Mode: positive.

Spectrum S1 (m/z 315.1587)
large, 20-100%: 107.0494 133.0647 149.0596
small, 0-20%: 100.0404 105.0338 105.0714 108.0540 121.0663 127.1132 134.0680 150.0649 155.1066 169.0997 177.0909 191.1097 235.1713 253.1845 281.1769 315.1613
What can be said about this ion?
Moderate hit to Platyphyllonol, O=C(CCc1ccc(O)cc1)CC(O)CCc1ccc(O)cc1; C19H22O4 as [M+H]+. The formula is firmer than the structure. Could also be 1-(3,4-dihydroxyphenyl)-7-(4-hydroxyphenyl)heptan-3-one (O=C(CCCCc1ccc(O)cc1)CCc1ccc(O)c(O)c1). (Phenylpropanoids and polyketides > Diarylheptanoids). Observed at 3.4 min.
Annotated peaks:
  107.0494: C7H7O+
  133.0647: C9H9O+
  315.1613: C19H23O4+ precursor

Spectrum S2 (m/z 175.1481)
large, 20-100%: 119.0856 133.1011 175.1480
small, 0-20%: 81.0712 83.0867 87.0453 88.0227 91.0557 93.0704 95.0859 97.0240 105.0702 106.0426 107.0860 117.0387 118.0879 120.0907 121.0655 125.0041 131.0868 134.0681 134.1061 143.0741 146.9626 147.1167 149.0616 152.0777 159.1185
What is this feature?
Ion formula C13H19+; adduct and structure open. Observed at 3.5 min.
Annotated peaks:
  93.0704: C7H9+ (C6H10 lost)
  95.0859: C7H11+ (C6H8 lost)
  105.0702: C8H9+ (C5H10 lost)
  107.0860: C8H11+ (C5H8 lost)
  119.0856: C9H11+ (C4H8 lost)
  133.1011: C10H13+ (C3H6 lost)
  147.1167: C11H15+ (C2H4 lost)
  175.1480: C13H19+ precursor

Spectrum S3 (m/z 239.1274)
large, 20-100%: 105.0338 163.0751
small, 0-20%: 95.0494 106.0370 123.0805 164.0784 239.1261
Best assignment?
Ion C13H19O4+, likely [M+H]+ of C13H18O4; structure open. Likely class: Benzene and substituted derivatives. Observed at 3.6 min.
Annotated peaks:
  95.0494: C6H7O+
  105.0338: C7H5O+
  163.0751: C10H11O2+ (C3H8O2 lost)
  239.1261: C13H19O4+ precursor

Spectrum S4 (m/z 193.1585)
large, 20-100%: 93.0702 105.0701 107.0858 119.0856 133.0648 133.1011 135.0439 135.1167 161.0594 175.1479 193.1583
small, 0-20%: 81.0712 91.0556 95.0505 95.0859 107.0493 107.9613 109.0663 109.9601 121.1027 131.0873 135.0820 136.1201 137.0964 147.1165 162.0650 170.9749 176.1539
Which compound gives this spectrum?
Ion formula C13H21O+; adduct and structure open. Observed at 3.6 min.
Annotated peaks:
  93.0702: C7H9+
  95.0859: C7H11+ (C6H10O lost)
  105.0701: C8H9+ (C5H12O lost)
  107.0493: C7H7O+ (C6H14 lost)
  107.0858: C8H11+ (C5H10O lost)
  119.0856: C9H11+ (C4H10O lost)
  133.1011: C10H13+ (C3H8O lost)
  135.1167: C10H15+ (C3H6O lost)
  137.0964: C9H13O+ (C4H8 lost)
  147.1165: C11H15+ (C2H6O lost)
  175.1479: C13H19+ (H2O lost)
  193.1583: C13H21O+ precursor

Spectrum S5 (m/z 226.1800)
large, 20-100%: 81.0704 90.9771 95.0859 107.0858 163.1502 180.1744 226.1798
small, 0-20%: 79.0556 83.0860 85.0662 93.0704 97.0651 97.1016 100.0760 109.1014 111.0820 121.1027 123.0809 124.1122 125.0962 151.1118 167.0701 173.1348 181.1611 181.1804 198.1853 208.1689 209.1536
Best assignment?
Ion formula C13H24NO2+; adduct and structure open. Observed at 3.8 min.
Annotated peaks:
  81.0704: C6H9+
  83.0860: C6H11+
  93.0704: C7H9+
  95.0859: C7H11+
  97.0651: C6H9O+
  97.1016: C7H13+
  100.0760: C5H10NO+
  107.0858: C8H11+
  109.1014: C8H13+
  124.1122: C8H14N+
  151.1118: C10H15O+ (C3H9NO lost)
  180.1744: C12H22N+ (CH2O2 lost)
  198.1853: C12H24NO+ (CO lost)
  208.1689: C13H22NO+ (H2O lost)
  209.1536: C13H21O2+ (NH3 lost)
  226.1798: C13H24NO2+ precursor

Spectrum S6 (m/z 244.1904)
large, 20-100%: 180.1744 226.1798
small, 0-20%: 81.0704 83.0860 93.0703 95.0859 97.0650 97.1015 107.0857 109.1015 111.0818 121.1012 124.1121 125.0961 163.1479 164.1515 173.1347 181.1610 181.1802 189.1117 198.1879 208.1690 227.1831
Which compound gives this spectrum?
Ion C13H26NO3+, likely [M+H]+ of C13H25NO3; structure open. Likely class: Fatty Acyls. Observed at 3.8 min.
Annotated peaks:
  81.0704: C6H9+
  83.0860: C6H11+
  95.0859: C7H11+
  97.1015: C7H13+
  107.0857: C8H11+
  121.1012: C9H13+
  163.1479: C12H19+ (CH7NO3 lost)
  180.1744: C12H22N+ (CH2O2 + H2O lost)
  226.1798: C13H24NO2+ (H2O lost)
Possible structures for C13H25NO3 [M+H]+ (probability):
  13-amino-13-oxotridecanoic acid, NC(=O)CCCCCCCCCCCC(=O)O (in silico) (0.21)
  something else (0.79)

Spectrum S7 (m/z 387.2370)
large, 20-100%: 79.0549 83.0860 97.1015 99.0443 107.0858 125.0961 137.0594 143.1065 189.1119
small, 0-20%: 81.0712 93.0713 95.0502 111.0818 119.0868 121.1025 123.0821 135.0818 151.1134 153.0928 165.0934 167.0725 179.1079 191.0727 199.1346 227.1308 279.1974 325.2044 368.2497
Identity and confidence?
Ion formula C20H35O7+; adduct and structure open. Observed at 3.9 min.
Annotated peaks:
  79.0549: C6H7+
  83.0860: C6H11+
  95.0502: C6H7O+
  97.1015: C7H13+
  99.0443: C5H7O2+
  107.0858: C8H11+
  137.0594: C8H9O2+
  143.1065: C8H15O2+
  179.1079: C11H15O2+
  189.1119: C9H17O4+

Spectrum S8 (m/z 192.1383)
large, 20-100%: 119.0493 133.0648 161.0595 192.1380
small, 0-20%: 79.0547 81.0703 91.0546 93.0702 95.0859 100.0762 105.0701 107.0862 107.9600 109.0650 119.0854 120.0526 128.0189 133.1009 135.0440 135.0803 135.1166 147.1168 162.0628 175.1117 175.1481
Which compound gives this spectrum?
Ion formula C12H18NO+; adduct and structure open. Observed at 3.9 min.
Annotated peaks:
  91.0546: C7H7+
  93.0702: C7H9+ (C5H9NO lost)
  100.0762: C5H10NO+ (C7H8 lost)
  105.0701: C8H9+ (C4H9NO lost)
  107.0862: C8H11+ (C4H7NO lost)
  109.0650: C7H9O+ (C5H9N lost)
  119.0493: C8H7O+ (C4H11N lost)
  119.0854: C9H11+ (C3H7NO lost)
  133.0648: C9H9O+ (C3H9N lost)
  133.1009: C10H13+ (C2H5NO lost)
  135.1166: C10H15+ (C2H3NO lost)
  147.1168: C11H15+ (CH3NO lost)
  192.1380: C12H18NO+ precursor

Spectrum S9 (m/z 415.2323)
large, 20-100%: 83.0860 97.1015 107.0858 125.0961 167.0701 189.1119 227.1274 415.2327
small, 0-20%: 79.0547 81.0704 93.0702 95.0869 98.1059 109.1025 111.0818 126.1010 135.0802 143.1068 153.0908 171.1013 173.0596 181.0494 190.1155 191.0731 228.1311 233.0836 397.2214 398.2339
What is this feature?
Ion formula C21H35O8+; adduct and structure open. Observed at 4.0 min.
Annotated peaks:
  79.0547: C6H7+
  81.0704: C6H9+
  83.0860: C6H11+
  93.0702: C7H9+
  97.1015: C7H13+
  107.0858: C8H11+
  135.0802: C9H11O+
  143.1068: C8H15O2+
  153.0908: C9H13O2+
  167.0701: C9H11O3+
  171.1013: C9H15O3+
  173.0596: C11H9O2+
  181.0494: C9H9O4+
  189.1119: C9H17O4+
  227.1274: C12H19O4+
  397.2214: C21H33O7+ (H2O lost)
  415.2327: C21H35O8+ precursor

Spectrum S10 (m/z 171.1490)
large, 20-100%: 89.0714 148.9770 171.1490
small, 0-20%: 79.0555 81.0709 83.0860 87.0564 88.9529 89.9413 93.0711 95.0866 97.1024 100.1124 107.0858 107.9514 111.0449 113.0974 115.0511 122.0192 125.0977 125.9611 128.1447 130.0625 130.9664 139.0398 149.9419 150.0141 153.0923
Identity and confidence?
Ion C9H19N2O+, likely [M+H]+ of C9H18N2O; structure open. Observed at 4.0 min.
Annotated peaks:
  81.0709: C6H9+ (C3H10N2O lost)
  83.0860: C6H11+ (C3H8N2O lost)
  89.0714: C3H9N2O+ (C6H10 lost)
  100.1124: C6H14N+ (C3H5NO lost)
  107.0858: C8H11+ (CH8N2O lost)
  171.1490: C9H19N2O+ precursor
Possible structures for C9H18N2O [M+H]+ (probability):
  1-Cyclohexyl-3-ethylurea, CCNC(=O)NC1CCCCC1 (0.13)
  something else (0.87)

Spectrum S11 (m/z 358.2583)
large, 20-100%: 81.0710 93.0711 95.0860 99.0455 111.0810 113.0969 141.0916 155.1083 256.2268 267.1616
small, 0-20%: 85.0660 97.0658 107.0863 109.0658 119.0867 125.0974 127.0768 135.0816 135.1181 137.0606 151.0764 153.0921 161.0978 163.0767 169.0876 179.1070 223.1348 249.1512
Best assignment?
Ion formula C19H36NO5+; adduct and structure open. Observed at 4.0 min.
Annotated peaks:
  81.0710: C6H9+
  95.0860: C7H11+
  97.0658: C6H9O+
  107.0863: C8H11+
  109.0658: C7H9O+
  111.0810: C7H11O+
  113.0969: C7H13O+
  137.0606: C8H9O2+
  141.0916: C8H13O2+
  151.0764: C9H11O2+
  153.0921: C9H13O2+
  179.1070: C11H15O2+
  256.2268: C15H30NO2+

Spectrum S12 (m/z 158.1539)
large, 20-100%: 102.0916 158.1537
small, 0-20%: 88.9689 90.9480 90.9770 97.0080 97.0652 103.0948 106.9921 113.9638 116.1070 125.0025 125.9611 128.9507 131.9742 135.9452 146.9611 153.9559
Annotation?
Ion C9H20NO+, likely [M+H]+ of C9H19NO; structure open. Observed at 4.1 min.
Annotated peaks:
  102.0916: C5H12NO+ (C4H8 lost)
  158.1537: C9H20NO+ precursor

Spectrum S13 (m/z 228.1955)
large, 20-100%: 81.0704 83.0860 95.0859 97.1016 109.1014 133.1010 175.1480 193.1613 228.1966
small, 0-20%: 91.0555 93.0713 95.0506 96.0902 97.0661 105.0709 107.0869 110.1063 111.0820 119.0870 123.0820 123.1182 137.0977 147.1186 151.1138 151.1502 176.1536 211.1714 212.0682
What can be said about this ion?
Ion formula C13H26NO2+; adduct and structure open. Likely class: Fatty Acyls. Observed at 4.2 min.
Annotated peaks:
  81.0704: C6H9+
  83.0860: C6H11+
  95.0859: C7H11+
  97.1016: C7H13+
  105.0709: C8H9+
  109.1014: C8H13+
  133.1010: C10H13+ (C3H13NO2 lost)
  175.1480: C13H19+ (2 H2O + NH3 lost)
  228.1966: C13H26NO2+ precursor

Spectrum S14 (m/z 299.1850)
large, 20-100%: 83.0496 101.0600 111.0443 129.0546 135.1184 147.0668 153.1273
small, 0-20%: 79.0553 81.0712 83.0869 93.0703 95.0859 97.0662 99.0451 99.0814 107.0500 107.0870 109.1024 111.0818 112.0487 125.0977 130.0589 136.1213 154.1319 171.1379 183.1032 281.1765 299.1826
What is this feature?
Ion formula C16H27O5+; adduct and structure open. Observed at 4.3 min.
Annotated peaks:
  83.0496: C5H7O+
  93.0703: C7H9+
  95.0859: C7H11+
  99.0814: C6H11O+
  101.0600: C5H9O2+
  111.0443: C6H7O2+
  129.0546: C6H9O3+
  153.1273: C10H17O+
  171.1379: C10H19O2+
  281.1765: C16H25O4+ (H2O lost)
  299.1826: C16H27O5+ precursor

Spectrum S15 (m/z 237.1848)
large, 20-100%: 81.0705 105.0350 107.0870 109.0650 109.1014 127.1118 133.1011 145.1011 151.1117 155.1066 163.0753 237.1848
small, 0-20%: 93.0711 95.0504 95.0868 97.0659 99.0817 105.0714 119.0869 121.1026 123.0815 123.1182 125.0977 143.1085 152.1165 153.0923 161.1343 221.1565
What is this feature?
Ion formula C15H25O2+; adduct and structure open. Observed at 4.4 min.
Annotated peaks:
  81.0705: C6H9+
  97.0659: C6H9O+
  109.0650: C7H9O+
  109.1014: C8H13+
  127.1118: C8H15O+
  133.1011: C10H13+
  151.1117: C10H15O+ (C5H10O lost)
  155.1066: C9H15O2+ (C6H10 lost)
  237.1848: C15H25O2+ precursor

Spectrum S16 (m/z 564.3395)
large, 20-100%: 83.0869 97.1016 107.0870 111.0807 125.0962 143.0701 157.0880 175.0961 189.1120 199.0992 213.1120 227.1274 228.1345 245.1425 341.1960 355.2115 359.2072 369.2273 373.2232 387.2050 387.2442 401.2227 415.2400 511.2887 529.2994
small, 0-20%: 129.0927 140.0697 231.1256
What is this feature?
Ion formula C27H50NO11+; adduct and structure open. Observed at 4.5 min.
Annotated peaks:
  97.1016: C7H13+
  111.0807: C7H11O+
  143.0701: C7H11O3+
  157.0880: C11H11N+•
  175.0961: C8H15O4+
  189.1120: C9H17O4+
  199.0992: C13H13NO+•
  213.1120: C11H17O4+
  227.1274: C12H19O4+
  231.1256: C14H17NO2+•
  245.1425: C15H19NO2+•
  341.1960: C18H29O6+
  355.2115: C19H31O6+
  359.2072: C18H31O7+
  369.2273: C20H33O6+
  373.2232: C19H33O7+
  511.2887: C27H43O9+ (2 H2O + NH3 lost)
  529.2994: C27H45O10+ (H2O + NH3 lost)

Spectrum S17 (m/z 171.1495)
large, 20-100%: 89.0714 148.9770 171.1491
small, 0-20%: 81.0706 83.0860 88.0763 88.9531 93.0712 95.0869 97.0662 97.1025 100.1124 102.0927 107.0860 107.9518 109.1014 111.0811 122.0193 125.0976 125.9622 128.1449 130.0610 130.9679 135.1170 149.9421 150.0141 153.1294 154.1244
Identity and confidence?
Ion C9H19N2O+, likely [M+H]+ of C9H18N2O; structure open. Observed at 4.5 min.
Annotated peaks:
  81.0706: C6H9+ (C3H10N2O lost)
  83.0860: C6H11+ (C3H8N2O lost)
  88.0763: C4H10NO+ (C5H9N lost)
  89.0714: C3H9N2O+ (C6H10 lost)
  100.1124: C6H14N+ (C3H5NO lost)
  107.0860: C8H11+ (CH8N2O lost)
  109.1014: C8H13+ (CH6N2O lost)
  111.0811: C7H11O+ (C2H8N2 lost)
  171.1491: C9H19N2O+ precursor
Possible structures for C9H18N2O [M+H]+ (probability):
  1-Cyclohexyl-3-ethylurea, CCNC(=O)NC1CCCCC1 (0.13)
  something else (0.87)

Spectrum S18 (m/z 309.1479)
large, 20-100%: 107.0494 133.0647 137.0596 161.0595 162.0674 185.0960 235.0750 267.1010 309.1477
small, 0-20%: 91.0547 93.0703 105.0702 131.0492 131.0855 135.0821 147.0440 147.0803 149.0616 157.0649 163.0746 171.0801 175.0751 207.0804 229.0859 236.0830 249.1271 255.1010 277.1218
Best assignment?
Ion formula C20H21O3+; adduct and structure open. Observed at 4.5 min.
Annotated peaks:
  91.0547: C7H7+
  93.0703: C7H9+
  105.0702: C8H9+
  107.0494: C7H7O+
  131.0492: C9H7O+
  131.0855: C10H11+
  133.0647: C9H9O+
  137.0596: C8H9O2+
  147.0440: C9H7O2+
  147.0803: C10H11O+
  157.0649: C11H9O+
  161.0595: C10H9O2+
  162.0674: C10H10O2+•
  163.0746: C10H11O2+
  171.0801: C12H11O+
  175.0751: C11H11O2+
  185.0960: C13H13O+
  207.0804: C15H11O+
  229.0859: C14H13O3+ (C6H8 lost)
  235.0750: C16H11O2+ (C4H10O lost)
  236.0830: C16H12O2+•
  249.1271: C18H17O+ (C2H4O2 lost)
  255.1010: C16H15O3+ (C4H6 lost)
  267.1010: C17H15O3+ (C3H6 lost)
  277.1218: C19H17O2+ (CH4O lost)
  309.1477: C20H21O3+ precursor

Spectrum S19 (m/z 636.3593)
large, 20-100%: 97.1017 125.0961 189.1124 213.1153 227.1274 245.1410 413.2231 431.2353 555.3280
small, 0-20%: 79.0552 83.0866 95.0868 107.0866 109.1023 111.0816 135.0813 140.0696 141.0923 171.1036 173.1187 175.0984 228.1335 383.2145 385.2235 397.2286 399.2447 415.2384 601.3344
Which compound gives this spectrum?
Ion formula C30H54NO13+; adduct and structure open. Observed at 4.6 min.
Annotated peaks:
  79.0552: C6H7+
  83.0866: C6H11+
  97.1017: C7H13+
  107.0866: C8H11+
  109.1023: C8H13+
  135.0813: C9H11O+
  171.1036: C12H13N+•
  189.1124: C9H17O4+
  213.1153: C14H15NO+•
  227.1274: C12H19O4+
  245.1410: C15H19NO2+•
  385.2235: C20H33O7+

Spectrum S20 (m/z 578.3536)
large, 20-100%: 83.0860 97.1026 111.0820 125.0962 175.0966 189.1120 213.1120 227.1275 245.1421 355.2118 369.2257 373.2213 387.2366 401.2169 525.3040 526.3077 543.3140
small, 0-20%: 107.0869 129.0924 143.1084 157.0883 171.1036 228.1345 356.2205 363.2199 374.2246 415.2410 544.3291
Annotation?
Ion formula C28H52NO11+; adduct and structure open. Likely class: Glycerolipids. Observed at 4.7 min.
Annotated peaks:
  83.0860: C6H11+
  157.0883: C11H11N+•
  171.1036: C12H13N+•
  175.0966: C8H15O4+
  189.1120: C9H17O4+
  213.1120: C11H17O4+
  227.1275: C12H19O4+
  245.1421: C15H19NO2+•
  355.2118: C19H31O6+
  356.2205: C19H32O6+•
  373.2213: C19H33O7+
  387.2366: C20H35O7+
  401.2169: C20H33O8+
  525.3040: C28H45O9+ (2 H2O + NH3 lost)

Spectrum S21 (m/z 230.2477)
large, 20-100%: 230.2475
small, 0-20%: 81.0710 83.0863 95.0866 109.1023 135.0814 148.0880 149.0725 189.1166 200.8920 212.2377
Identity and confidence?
Ion formula C14H32NO+; adduct and structure open. Observed at 4.8 min.
Annotated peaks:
  81.0710: C6H9+
  83.0863: C6H11+
  95.0866: C7H11+
  109.1023: C8H13+
  212.2377: C14H30N+ (H2O lost)
  230.2475: C14H32NO+ precursor

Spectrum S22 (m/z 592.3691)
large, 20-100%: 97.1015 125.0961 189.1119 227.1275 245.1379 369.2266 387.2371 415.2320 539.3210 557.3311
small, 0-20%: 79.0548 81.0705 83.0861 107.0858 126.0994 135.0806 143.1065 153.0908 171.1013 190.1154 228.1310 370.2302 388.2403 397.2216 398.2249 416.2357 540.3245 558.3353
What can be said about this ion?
Ion C29H54NO11+, likely [M+NH4]+ of C29H50O11; structure open. Observed at 4.8 min.
Annotated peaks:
  79.0548: C6H7+
  81.0705: C6H9+
  83.0861: C6H11+
  97.1015: C7H13+
  107.0858: C8H11+
  135.0806: C9H11O+
  143.1065: C8H15O2+
  153.0908: C9H13O2+
  171.1013: C9H15O3+
  189.1119: C9H17O4+
  227.1275: C12H19O4+
  245.1379: C12H21O5+
  369.2266: C20H33O6+
  387.2371: C20H35O7+
  415.2320: C21H35O8+
  539.3210: C29H47O9+ (2 H2O + NH3 lost)
  557.3311: C29H49O10+ (H2O + NH3 lost)

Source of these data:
Source given for the study: drinking fountain
Acquired on: Q Exactive
Preparation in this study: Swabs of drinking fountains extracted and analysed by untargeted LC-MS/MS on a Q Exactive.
Material: drinking fountain swab
Setting: public drinking fountain
Study: Wide MS Course Human Habitat Group 5
